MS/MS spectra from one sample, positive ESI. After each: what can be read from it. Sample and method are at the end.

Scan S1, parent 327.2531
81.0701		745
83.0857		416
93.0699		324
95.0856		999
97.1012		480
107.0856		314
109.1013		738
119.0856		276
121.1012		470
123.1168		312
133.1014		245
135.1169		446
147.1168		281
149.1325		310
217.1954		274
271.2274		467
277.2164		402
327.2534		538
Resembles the [M+H]+ spectrum of MG 18:2 (m/z 355.2843); the precursor differs by -C2H4. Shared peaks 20, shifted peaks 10. Formula C19H34O4, [M+H]+. The link is tentative. Eluted at 562 s.
Peak formulas, by exact mass: m/z 327.2534 C19H35O4+ (precursor); m/z 217.1954 C16H25+; m/z 149.1325 C11H17+; m/z 147.1168 C11H15+; m/z 135.1169 C10H15+; m/z 133.1014 C10H13+; m/z 123.1168 C9H15+; m/z 119.0856 C9H11+; m/z 109.1013 C8H13+; m/z 107.0856 C8H11+; m/z 97.1012 C7H13+; m/z 95.0856 C7H11+; m/z 93.0699 C7H9+; m/z 83.0857 C6H11+; m/z 81.0701 C6H9+

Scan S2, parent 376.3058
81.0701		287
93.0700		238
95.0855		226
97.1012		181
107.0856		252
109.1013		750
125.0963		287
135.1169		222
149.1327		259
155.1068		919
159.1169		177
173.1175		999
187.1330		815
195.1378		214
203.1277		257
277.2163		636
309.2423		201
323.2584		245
Likely formula C20H38O5 ([M+NH4]+, ion C20H42NO5+). Class: Fatty Acyls. Eluted at 563 s.
Peak formulas, by exact mass: m/z 323.2584 C20H35O3+ (2 H2O + NH3 lost); m/z 309.2423 C19H33O3+ (CH9NO2 lost); m/z 277.2163 C18H29O2+ (C2H13NO3 lost); m/z 203.1277 C10H19O4+; m/z 195.1378 C12H19O2+; m/z 187.1330 C10H19O3+; m/z 173.1175 C9H17O3+; m/z 159.1169 C12H15+; m/z 155.1068 C9H15O2+; m/z 149.1327 C11H17+; m/z 135.1169 C10H15+; m/z 125.0963 C8H13O+; m/z 109.1013 C8H13+; m/z 107.0856 C8H11+; m/z 97.1012 C7H13+; m/z 95.0855 C7H11+; m/z 93.0700 C7H9+; m/z 81.0701 C6H9+

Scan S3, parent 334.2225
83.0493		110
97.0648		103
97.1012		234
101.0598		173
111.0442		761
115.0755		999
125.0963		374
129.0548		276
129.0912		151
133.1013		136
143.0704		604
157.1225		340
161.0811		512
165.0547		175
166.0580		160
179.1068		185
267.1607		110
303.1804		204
Likely formula C16H28O6 ([M+NH4]+, ion C16H32NO6+). Eluted at 564 s.
Peak formulas, by exact mass: m/z 303.1804 C15H27O6+ (CH5N lost); m/z 179.1068 C11H15O2+; m/z 165.0547 C9H9O3+; m/z 161.0811 C7H13O4+; m/z 157.1225 C9H17O2+; m/z 143.0704 C7H11O3+; m/z 133.1013 C10H13+; m/z 129.0912 C7H13O2+; m/z 129.0548 C6H9O3+; m/z 125.0963 C8H13O+; m/z 115.0755 C6H11O2+; m/z 111.0442 C6H7O2+; m/z 101.0598 C5H9O2+; m/z 97.1012 C7H13+; m/z 97.0648 C6H9O+; m/z 83.0493 C5H7O+

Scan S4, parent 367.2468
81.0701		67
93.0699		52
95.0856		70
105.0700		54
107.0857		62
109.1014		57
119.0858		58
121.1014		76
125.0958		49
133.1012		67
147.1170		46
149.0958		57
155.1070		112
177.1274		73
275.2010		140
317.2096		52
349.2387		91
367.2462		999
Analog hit: FA 18:2;O3 | [M+H-H2O]+ | delta +56.0262 | +C3H4O. 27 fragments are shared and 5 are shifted. Ion formula C21H35O5+. The link is tentative. Eluted at 564 s.
Peak formulas, by exact mass: m/z 367.2462 C21H35O5+ (precursor); m/z 349.2387 C21H33O4+ (H2O lost); m/z 275.2010 C18H27O2+ (C3H8O3 lost); m/z 177.1274 C12H17O+; m/z 149.0958 C10H13O+; m/z 147.1170 C11H15+; m/z 133.1012 C10H13+; m/z 125.0958 C8H13O+; m/z 119.0858 C9H11+; m/z 109.1014 C8H13+; m/z 107.0857 C8H11+; m/z 105.0700 C8H9+; m/z 95.0856 C7H11+; m/z 93.0699 C7H9+; m/z 81.0701 C6H9+

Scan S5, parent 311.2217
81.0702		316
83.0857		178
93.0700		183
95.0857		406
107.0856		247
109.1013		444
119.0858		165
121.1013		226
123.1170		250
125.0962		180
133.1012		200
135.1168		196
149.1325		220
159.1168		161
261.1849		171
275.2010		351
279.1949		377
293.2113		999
Composition C18H31O4+; not identified further. Eluted at 564 s.
Peak formulas, by exact mass: m/z 293.2113 C18H29O3+ (H2O lost); m/z 279.1949 C17H27O3+ (CH4O lost); m/z 275.2010 C18H27O2+ (2 H2O lost); m/z 261.1849 C17H25O2+ (CH6O2 lost); m/z 159.1168 C12H15+; m/z 149.1325 C11H17+; m/z 135.1168 C10H15+; m/z 133.1012 C10H13+; m/z 125.0962 C8H13O+; m/z 123.1170 C9H15+; m/z 119.0858 C9H11+; m/z 109.1013 C8H13+; m/z 107.0856 C8H11+; m/z 95.0857 C7H11+; m/z 93.0700 C7H9+; m/z 83.0857 C6H11+; m/z 81.0702 C6H9+

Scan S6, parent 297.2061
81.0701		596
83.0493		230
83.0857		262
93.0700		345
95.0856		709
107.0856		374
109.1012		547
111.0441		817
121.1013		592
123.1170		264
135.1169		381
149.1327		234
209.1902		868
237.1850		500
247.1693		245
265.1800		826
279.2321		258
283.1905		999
Composition C17H29O4+; not identified further. Eluted at 565 s.
Peak formulas, by exact mass: m/z 283.1905 C16H27O4+ (CH2 lost); m/z 265.1800 C16H25O3+ (CH4O lost); m/z 247.1693 C16H23O2+ (CH6O2 lost); m/z 237.1850 C15H25O2+ (C2H4O2 lost); m/z 209.1902 C14H25O+ (C3H4O3 lost); m/z 149.1327 C11H17+; m/z 135.1169 C10H15+; m/z 123.1170 C9H15+; m/z 111.0441 C6H7O2+; m/z 109.1012 C8H13+; m/z 107.0856 C8H11+; m/z 95.0856 C7H11+; m/z 93.0700 C7H9+; m/z 83.0857 C6H11+; m/z 83.0493 C5H7O+; m/z 81.0701 C6H9+

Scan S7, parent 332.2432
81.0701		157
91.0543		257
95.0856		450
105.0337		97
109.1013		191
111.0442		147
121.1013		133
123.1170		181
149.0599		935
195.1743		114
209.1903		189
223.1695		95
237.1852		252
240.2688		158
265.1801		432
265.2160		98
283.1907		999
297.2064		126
Composition C17H34NO5+; not identified further. Eluted at 566 s.
Peak formulas, by exact mass: m/z 297.2064 C17H29O4+ (H2O + NH3 lost); m/z 283.1907 C16H27O4+ (CH7NO lost); m/z 265.1801 C16H25O3+ (CH9NO2 lost); m/z 237.1852 C15H25O2+ (C2H9NO3 lost); m/z 223.1695 C14H23O2+; m/z 209.1903 C14H25O+; m/z 195.1743 C13H23O+; m/z 149.0599 C9H9O2+; m/z 123.1170 C9H15+; m/z 111.0442 C6H7O2+; m/z 109.1013 C8H13+; m/z 105.0337 C7H5O+; m/z 95.0856 C7H11+; m/z 91.0543 C7H7+; m/z 81.0701 C6H9+

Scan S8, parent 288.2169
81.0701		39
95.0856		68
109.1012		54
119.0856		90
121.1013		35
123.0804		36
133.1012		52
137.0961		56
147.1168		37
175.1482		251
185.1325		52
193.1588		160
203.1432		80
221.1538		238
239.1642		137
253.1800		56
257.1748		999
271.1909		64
Composition C15H30NO4+; not identified further. Eluted at 567 s.
Peak formulas, by exact mass: m/z 271.1909 C15H27O4+ (NH3 lost); m/z 257.1748 C14H25O4+ (CH5N lost); m/z 253.1800 C15H25O3+ (H2O + NH3 lost); m/z 239.1642 C14H23O3+ (CH7NO lost); m/z 221.1538 C14H21O2+ (CH9NO2 lost); m/z 203.1432 C14H19O+ (CH11NO3 lost); m/z 193.1588 C13H21O+ (C2H9NO3 lost); m/z 185.1325 C14H17+; m/z 175.1482 C13H19+; m/z 137.0961 C9H13O+; m/z 133.1012 C10H13+; m/z 119.0856 C9H11+; m/z 109.1012 C8H13+; m/z 95.0856 C7H11+

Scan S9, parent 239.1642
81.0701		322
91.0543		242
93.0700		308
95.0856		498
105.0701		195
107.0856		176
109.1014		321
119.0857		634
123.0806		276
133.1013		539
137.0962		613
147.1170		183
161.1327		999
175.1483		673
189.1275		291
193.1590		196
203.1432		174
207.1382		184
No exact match. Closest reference: Brassylic acid, O=C(O)CCCCCCCCCCCC(=O)O ([M+H-H2O]+ 227.1642), shifted by +12.0000 (+C). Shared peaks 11, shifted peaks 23. Ion formula C14H23O3+. The scaffold is a hypothesis. Eluted at 567 s.
Peak formulas, by exact mass: m/z 203.1432 C14H19O+ (2 H2O lost); m/z 193.1590 C13H21O+ (CH2O2 lost); m/z 175.1483 C13H19+ (CH2O2 + H2O lost); m/z 161.1327 C12H17+ (C2H6O3 lost); m/z 147.1170 C11H15+ (C3H8O3 lost); m/z 137.0962 C9H13O+; m/z 133.1013 C10H13+; m/z 123.0806 C8H11O+; m/z 119.0857 C9H11+; m/z 109.1014 C8H13+; m/z 107.0856 C8H11+; m/z 105.0701 C8H9+; m/z 95.0856 C7H11+; m/z 93.0700 C7H9+; m/z 91.0543 C7H7+; m/z 81.0701 C6H9+

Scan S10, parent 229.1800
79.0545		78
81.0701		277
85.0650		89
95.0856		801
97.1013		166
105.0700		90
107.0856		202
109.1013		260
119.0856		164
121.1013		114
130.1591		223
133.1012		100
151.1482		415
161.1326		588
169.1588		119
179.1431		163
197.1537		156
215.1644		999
Likely formula C13H24O3 ([M+H]+, ion C13H25O3+). Eluted at 567 s.
Peak formulas, by exact mass: m/z 215.1644 C12H23O3+ (CH2 lost); m/z 197.1537 C12H21O2+ (CH4O lost); m/z 179.1431 C12H19O+ (CH6O2 lost); m/z 169.1588 C11H21O+ (C2H4O2 lost); m/z 161.1326 C12H17+ (CH8O3 lost); m/z 151.1482 C11H19+ (C2H6O3 lost); m/z 133.1012 C10H13+ (C3H12O3 lost); m/z 119.0856 C9H11+; m/z 109.1013 C8H13+; m/z 107.0856 C8H11+; m/z 105.0700 C8H9+; m/z 97.1013 C7H13+; m/z 95.0856 C7H11+; m/z 85.0650 C5H9O+; m/z 81.0701 C6H9+; m/z 79.0545 C6H7+

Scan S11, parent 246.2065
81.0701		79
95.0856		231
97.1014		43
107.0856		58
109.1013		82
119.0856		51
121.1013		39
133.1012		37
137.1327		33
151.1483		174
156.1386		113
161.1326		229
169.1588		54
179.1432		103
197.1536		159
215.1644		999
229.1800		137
Composition C13H28NO3+; not identified further. Eluted at 567 s.
Peak formulas, by exact mass: m/z 229.1800 C13H25O3+ (NH3 lost); m/z 215.1644 C12H23O3+ (CH5N lost); m/z 197.1536 C12H21O2+ (CH7NO lost); m/z 179.1432 C12H19O+ (CH9NO2 lost); m/z 169.1588 C11H21O+ (C2H7NO2 lost); m/z 161.1326 C12H17+ (CH11NO3 lost); m/z 156.1386 C9H18NO+ (C4H10O2 lost); m/z 151.1483 C11H19+ (C2H9NO3 lost); m/z 119.0856 C9H11+; m/z 109.1013 C8H13+; m/z 107.0856 C8H11+; m/z 97.1014 C7H13+; m/z 95.0856 C7H11+; m/z 81.0701 C6H9+

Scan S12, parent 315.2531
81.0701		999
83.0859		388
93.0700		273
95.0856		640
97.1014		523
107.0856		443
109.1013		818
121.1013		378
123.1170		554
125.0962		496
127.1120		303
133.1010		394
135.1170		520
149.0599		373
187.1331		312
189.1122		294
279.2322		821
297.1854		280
Composition C18H35O4+; not identified further. Eluted at 569 s.
Peak formulas, by exact mass: m/z 279.2322 C18H31O2+ (2 H2O lost); m/z 189.1122 C9H17O4+; m/z 187.1331 C10H19O3+; m/z 135.1170 C10H15+; m/z 133.1010 C10H13+; m/z 127.1120 C8H15O+; m/z 125.0962 C8H13O+; m/z 123.1170 C9H15+; m/z 109.1013 C8H13+; m/z 107.0856 C8H11+; m/z 97.1014 C7H13+; m/z 95.0856 C7H11+; m/z 93.0700 C7H9+; m/z 83.0859 C6H11+; m/z 81.0701 C6H9+

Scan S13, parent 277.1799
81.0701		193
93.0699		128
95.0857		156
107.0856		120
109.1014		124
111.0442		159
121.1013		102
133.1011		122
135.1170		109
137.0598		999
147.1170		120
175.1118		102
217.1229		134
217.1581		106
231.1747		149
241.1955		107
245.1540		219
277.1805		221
Composition C17H25O3+; not identified further. Eluted at 569 s.
Peak formulas, by exact mass: m/z 277.1805 C17H25O3+ (precursor); m/z 245.1540 C16H21O2+ (CH4O lost); m/z 231.1747 C16H23O+ (CH2O2 lost); m/z 217.1581 C15H21O+ (C2H4O2 lost); m/z 217.1229 C14H17O2+ (C3H8O lost); m/z 175.1118 C12H15O+; m/z 147.1170 C11H15+; m/z 137.0598 C8H9O2+; m/z 135.1170 C10H15+; m/z 133.1011 C10H13+; m/z 111.0442 C6H7O2+; m/z 109.1014 C8H13+; m/z 107.0856 C8H11+; m/z 95.0857 C7H11+; m/z 93.0699 C7H9+; m/z 81.0701 C6H9+

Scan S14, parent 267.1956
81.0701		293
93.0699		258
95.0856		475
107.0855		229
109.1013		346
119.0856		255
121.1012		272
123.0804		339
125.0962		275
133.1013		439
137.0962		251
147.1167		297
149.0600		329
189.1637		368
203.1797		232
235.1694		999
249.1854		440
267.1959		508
Composition C16H27O3+; not identified further. Eluted at 569 s.
Peak formulas, by exact mass: m/z 267.1959 C16H27O3+ (precursor); m/z 249.1854 C16H25O2+ (H2O lost); m/z 235.1694 C15H23O2+ (CH4O lost); m/z 203.1797 C15H23+ (CH2O2 + H2O lost); m/z 189.1637 C14H21+ (C2H6O3 lost); m/z 147.1167 C11H15+; m/z 137.0962 C9H13O+; m/z 133.1013 C10H13+; m/z 125.0962 C8H13O+; m/z 123.0804 C8H11O+; m/z 119.0856 C9H11+; m/z 109.1013 C8H13+; m/z 107.0855 C8H11+; m/z 95.0856 C7H11+; m/z 93.0699 C7H9+; m/z 81.0701 C6H9+

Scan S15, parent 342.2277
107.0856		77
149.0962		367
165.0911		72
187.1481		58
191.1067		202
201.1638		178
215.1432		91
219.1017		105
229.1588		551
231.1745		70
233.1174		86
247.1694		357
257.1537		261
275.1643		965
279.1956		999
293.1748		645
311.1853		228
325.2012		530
Likely formula C18H28O5 ([M+NH4]+, ion C18H32NO5+). Eluted at 570 s.
Peak formulas, by exact mass: m/z 325.2012 C18H29O5+ (NH3 lost); m/z 311.1853 C17H27O5+ (CH5N lost); m/z 293.1748 C17H25O4+ (CH7NO lost); m/z 279.1956 C17H27O3+ (CH5NO2 lost); m/z 275.1643 C17H23O3+ (CH9NO2 lost); m/z 257.1537 C17H21O2+ (CH11NO3 lost); m/z 247.1694 C16H23O2+ (C2H9NO3 lost); m/z 231.1745 C16H23O+; m/z 229.1588 C16H21O+; m/z 215.1432 C15H19O+; m/z 201.1638 C15H21+; m/z 187.1481 C14H19+; m/z 165.0911 C10H13O2+; m/z 149.0962 C10H13O+; m/z 107.0856 C8H11+

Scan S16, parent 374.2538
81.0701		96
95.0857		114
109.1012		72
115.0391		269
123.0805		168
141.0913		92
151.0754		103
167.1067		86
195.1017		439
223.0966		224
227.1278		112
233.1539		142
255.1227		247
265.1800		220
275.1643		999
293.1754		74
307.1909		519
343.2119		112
Likely formula C19H32O6 ([M+NH4]+, ion C19H36NO6+). Eluted at 570 s.
Peak formulas, by exact mass: m/z 343.2119 C18H31O6+ (CH5N lost); m/z 307.1909 C18H27O4+ (CH9NO2 lost); m/z 293.1754 C17H25O4+ (C2H11NO2 lost); m/z 275.1643 C17H23O3+ (C2H13NO3 lost); m/z 265.1800 C16H25O3+; m/z 227.1278 C12H19O4+; m/z 195.1017 C11H15O3+; m/z 167.1067 C10H15O2+; m/z 151.0754 C9H11O2+; m/z 141.0913 C8H13O2+; m/z 123.0805 C8H11O+; m/z 115.0391 C5H7O3+; m/z 109.1012 C8H13+; m/z 95.0857 C7H11+; m/z 81.0701 C6H9+

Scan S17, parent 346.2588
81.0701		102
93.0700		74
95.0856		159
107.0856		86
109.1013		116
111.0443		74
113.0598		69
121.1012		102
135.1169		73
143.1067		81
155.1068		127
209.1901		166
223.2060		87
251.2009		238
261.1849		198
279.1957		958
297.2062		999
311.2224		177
Likely formula C18H32O5 ([M+NH4]+, ion C18H36NO5+). Eluted at 572 s.
Peak formulas, by exact mass: m/z 311.2224 C18H31O4+ (H2O + NH3 lost); m/z 297.2062 C17H29O4+ (CH7NO lost); m/z 279.1957 C17H27O3+ (CH9NO2 lost); m/z 261.1849 C17H25O2+ (CH11NO3 lost); m/z 251.2009 C16H27O2+ (C2H9NO3 lost); m/z 223.2060 C15H27O+; m/z 209.1901 C14H25O+; m/z 155.1068 C9H15O2+; m/z 143.1067 C8H15O2+; m/z 135.1169 C10H15+; m/z 113.0598 C6H9O2+; m/z 111.0443 C6H7O2+; m/z 109.1013 C8H13+; m/z 107.0856 C8H11+; m/z 95.0856 C7H11+; m/z 93.0700 C7H9+; m/z 81.0701 C6H9+

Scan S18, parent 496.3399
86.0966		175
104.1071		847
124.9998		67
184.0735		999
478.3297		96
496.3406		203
Level 3: LPC 16:0 | C24H50NO7P | [M+H]+. Eluted at 572 s.
Peak formulas, by exact mass: m/z 496.3406 C24H51NO7P+ (precursor); m/z 478.3297 C24H49NO6P+ (H2O lost); m/z 184.0735 C5H15NO4P+; m/z 124.9998 C2H6O4P+; m/z 104.1071 C5H14NO+; m/z 86.0966 C5H12N+

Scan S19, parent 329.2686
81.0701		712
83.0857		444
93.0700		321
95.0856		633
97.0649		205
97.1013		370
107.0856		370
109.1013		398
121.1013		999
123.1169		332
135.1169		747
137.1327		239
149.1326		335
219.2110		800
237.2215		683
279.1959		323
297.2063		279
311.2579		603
Composition C19H37O4+; not identified further. Eluted at 574 s.
Peak formulas, by exact mass: m/z 311.2579 C19H35O3+ (H2O lost); m/z 237.2215 C16H29O+ (C3H8O3 lost); m/z 219.2110 C16H27+; m/z 149.1326 C11H17+; m/z 137.1327 C10H17+; m/z 135.1169 C10H15+; m/z 123.1169 C9H15+; m/z 109.1013 C8H13+; m/z 107.0856 C8H11+; m/z 97.1013 C7H13+; m/z 97.0649 C6H9O+; m/z 95.0856 C7H11+; m/z 93.0700 C7H9+; m/z 83.0857 C6H11+; m/z 81.0701 C6H9+

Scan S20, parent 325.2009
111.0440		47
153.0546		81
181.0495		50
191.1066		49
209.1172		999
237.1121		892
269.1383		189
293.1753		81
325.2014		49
Best ion formula, uncertain: C18H29O5+. Eluted at 576 s.
Peak formulas, by exact mass: m/z 325.2014 C18H29O5+ (precursor); m/z 293.1753 C17H25O4+ (CH4O lost); m/z 269.1383 C14H21O5+ (C4H8 lost); m/z 237.1121 C13H17O4+ (C5H12O lost); m/z 209.1172 C12H17O3+; m/z 191.1066 C12H15O2+; m/z 181.0495 C9H9O4+; m/z 153.0546 C8H9O3+; m/z 111.0440 C6H7O2+

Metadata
Source given for the study: environmental samples
Study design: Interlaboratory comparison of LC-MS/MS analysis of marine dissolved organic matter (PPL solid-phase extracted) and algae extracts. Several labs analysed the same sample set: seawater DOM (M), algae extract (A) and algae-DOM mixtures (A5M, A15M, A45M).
Sample: method: laboratory 1; extract: PPL solid-phase extraction; material: algae extract 45% in marine DOM
Title: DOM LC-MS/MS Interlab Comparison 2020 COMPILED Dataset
